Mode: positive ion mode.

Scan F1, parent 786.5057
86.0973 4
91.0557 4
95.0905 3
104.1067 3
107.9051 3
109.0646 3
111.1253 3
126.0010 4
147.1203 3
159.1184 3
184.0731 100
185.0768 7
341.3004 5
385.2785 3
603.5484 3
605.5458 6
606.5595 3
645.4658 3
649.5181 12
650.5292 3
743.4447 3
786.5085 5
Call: Composition C43H74NNaO8P+; not identified further. Likely class: Glycerophospholipids. Another ion of the same compound would help confirm this. tR 9.4 min.
Fragment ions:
786.5085 precursor
649.5181 C41H70NaO4+
86.0973 C5H12N+

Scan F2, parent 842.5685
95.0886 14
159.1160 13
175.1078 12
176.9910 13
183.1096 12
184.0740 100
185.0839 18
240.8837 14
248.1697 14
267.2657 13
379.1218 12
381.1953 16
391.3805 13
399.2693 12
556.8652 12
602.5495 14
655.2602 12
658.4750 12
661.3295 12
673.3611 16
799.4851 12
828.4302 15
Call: Formula only (level 4): ion C49H81NO8P+; adduct uncertain. tR 8.7 min.
Fragment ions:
602.5495 C39H72NO3+
399.2693 C29H35O+
381.1953 C23H27NO4+•
185.0839 C12H11NO+•
159.1160 C12H15+

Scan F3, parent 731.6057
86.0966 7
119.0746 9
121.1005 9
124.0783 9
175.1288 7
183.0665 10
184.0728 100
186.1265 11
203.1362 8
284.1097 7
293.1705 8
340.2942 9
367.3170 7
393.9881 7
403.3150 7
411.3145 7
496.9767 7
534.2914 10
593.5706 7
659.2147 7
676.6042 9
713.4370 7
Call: Level 3: SM 36:1;O2 | C41H83N2O6P | [M+H]+. Sum composition; the individual chains are not resolved. tR 9.3 min.
Fragment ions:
676.6042 C39H83NO5P+ (loss of C2HNO)
121.1005 C9H13+
86.0966 C5H12N+

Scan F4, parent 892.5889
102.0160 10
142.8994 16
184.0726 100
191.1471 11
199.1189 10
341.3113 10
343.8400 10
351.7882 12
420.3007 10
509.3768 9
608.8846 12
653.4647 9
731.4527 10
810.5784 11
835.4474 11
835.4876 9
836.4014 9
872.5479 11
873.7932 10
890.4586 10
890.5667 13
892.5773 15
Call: Formula only (level 4): ion C53H83NO8P+; adduct uncertain. tR 8.2 min.
Fragment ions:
892.5773 precursor
810.5784 C49H81NO6P+ (loss of C4H2O2)

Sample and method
Species: Mus musculus
MS platform: maXis
Extract: ethanol-water (9:1)
Sex: female
Genotype: germ free
Method: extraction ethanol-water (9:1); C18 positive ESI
Health: healthy
Study: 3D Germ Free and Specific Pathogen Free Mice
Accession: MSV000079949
